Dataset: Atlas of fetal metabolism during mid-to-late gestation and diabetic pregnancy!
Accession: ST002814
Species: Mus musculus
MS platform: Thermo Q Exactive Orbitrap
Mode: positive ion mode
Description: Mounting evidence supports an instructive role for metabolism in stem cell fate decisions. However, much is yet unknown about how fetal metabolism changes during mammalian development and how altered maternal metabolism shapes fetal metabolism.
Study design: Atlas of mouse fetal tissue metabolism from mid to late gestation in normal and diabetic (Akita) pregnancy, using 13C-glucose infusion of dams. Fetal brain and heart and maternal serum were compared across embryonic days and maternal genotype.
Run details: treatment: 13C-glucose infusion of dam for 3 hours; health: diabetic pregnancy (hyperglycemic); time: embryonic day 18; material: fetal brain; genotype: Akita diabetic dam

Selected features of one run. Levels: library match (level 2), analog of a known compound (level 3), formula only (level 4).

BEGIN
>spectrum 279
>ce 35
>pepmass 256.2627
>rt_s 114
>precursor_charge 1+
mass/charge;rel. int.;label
57.071;20;C4H9+ (C12H25NO lost)
69.071;8;C5H9+ (C11H25NO lost)
71.086;15;C5H11+ (C11H23NO lost)
74.060;16;C3H8NO+ (C13H26 lost)
83.086;13;C6H11+ (C10H23NO lost)
85.102;7;C6H13+ (C10H21NO lost)
88.076;92;C4H10NO+ (C12H24 lost)
89.060;5;
100.076;7;C5H10NO+ (C11H24 lost)
102.092;67;C5H12NO+ (C11H22 lost)
116.107;23;C6H14NO+ (C10H20 lost)
130.123;7;C7H16NO+ (C9H18 lost)
144.138;9;C8H18NO+ (C8H16 lost)
156.138;8;
158.154;7;C9H20NO+ (C7H14 lost)
174.149;26;
193.133;8;
256.263;999;C16H34NO+ precursor
END
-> C16H33NO, seen as [M+H]+. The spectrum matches Palmitamide, C(CCCCCCCCC)CCCCCC(N)=O (MSI level 2). Chain, branch and double-bond positions are not determined.

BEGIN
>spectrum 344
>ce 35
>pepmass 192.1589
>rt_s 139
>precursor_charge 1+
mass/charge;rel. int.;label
98.097;218;C6H12N+ (C3H10O3 lost)
114.091;32;C6H12NO+ (C3H10O2 lost)
116.107;142;C6H14NO+ (C3H8O2 lost)
134.117;31;
156.138;261;C9H18NO+ (2 H2O lost)
174.149;999;C9H20NO2+ (H2O lost)
192.159;965;C9H22NO3+ precursor
END
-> Putatively Triisopropanolamine (C9H21NO3, [M+H]+): CC(O)CN(CC(C)O)CC(C)O A positional isomer or stereoisomer could give the same spectrum.

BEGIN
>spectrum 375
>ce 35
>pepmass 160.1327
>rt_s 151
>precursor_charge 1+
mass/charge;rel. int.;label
98.097;999;C6H12N+ (C2H6O2 lost)
116.107;573;C6H14NO+ (C2H4O lost)
144.102;831;C7H14NO2+ (CH4 lost)
145.069;409;
END
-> The ion is C8H18NO2+.

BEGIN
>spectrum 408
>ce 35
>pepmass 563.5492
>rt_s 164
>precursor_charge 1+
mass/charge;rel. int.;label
57.071;184;C4H9+
69.070;609;C5H9+
71.086;299;C5H11+
81.070;453;C6H9+
83.086;983;C6H11+
85.102;181;C6H13+
93.070;170;C7H9+
95.086;568;C7H11+
97.065;267;C6H9O+
97.101;999;C7H13+
100.076;350;C5H10NO+
107.086;303;C8H11+
109.101;444;C8H13+
111.081;345;C7H11O+
111.117;603;C8H15+
114.091;393;C6H12NO+
121.101;516;C9H13+
123.117;230;C9H15+
125.096;240;C8H13O+
128.107;332;C7H14NO+
135.117;629;C10H15+
139.112;214;C9H15O+
149.132;554;C11H17+
163.148;324;C12H19+
177.163;208;C13H21+
247.242;665;C18H31+
265.252;407;C18H33O+
282.278;650;C18H36NO+
END
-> The ion is C36H71N2O2+. Class: Fatty Acyls.

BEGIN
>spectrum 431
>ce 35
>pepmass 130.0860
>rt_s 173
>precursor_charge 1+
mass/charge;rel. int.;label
70.066;291;C4H8N+ (C2H4O2 lost)
84.045;383;C4H6NO+ (C2H6O lost)
85.065;186;C5H9O+ (CH3NO lost)
88.076;203;C4H10NO+ (C2H2O lost)
112.076;295;C6H10NO+ (H2O lost)
119.851;154;
130.086;999;C6H12NO2+ precursor
END
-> C6H12NO2+; most likely C6H11NO2 as [M+H]+. No structure assigned.

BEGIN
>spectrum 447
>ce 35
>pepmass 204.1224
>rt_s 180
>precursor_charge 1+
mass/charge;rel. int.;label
58.903;99;
84.045;179;C4H6NO+ (C5H12O3 lost)
90.055;999;C3H8NO2+ (C6H10O2 lost)
95.086;223;C7H11+ (C2H7NO4 lost)
107.863;143;
115.076;244;C6H11O2+ (C3H7NO2 lost)
126.056;270;C6H8NO2+ (C3H10O2 lost)
158.118;162;C8H16NO2+ (CH2O2 lost)
159.102;297;C8H15O3+ (CH3NO lost)
END
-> Best ion formula, uncertain: C9H18NO4+.

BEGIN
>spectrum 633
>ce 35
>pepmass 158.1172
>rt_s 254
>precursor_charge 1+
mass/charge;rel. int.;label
95.086;7;C7H11+ (CH5NO2 lost)
98.060;12;C5H8NO+ (C3H8O lost)
112.076;10;C6H10NO+ (C2H6O lost)
116.071;10;C5H10NO2+ (C3H6 lost)
158.117;999;C8H16NO2+ precursor
END
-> C8H16NO2+; most likely C8H15NO2 as [M+H]+. No structure assigned.
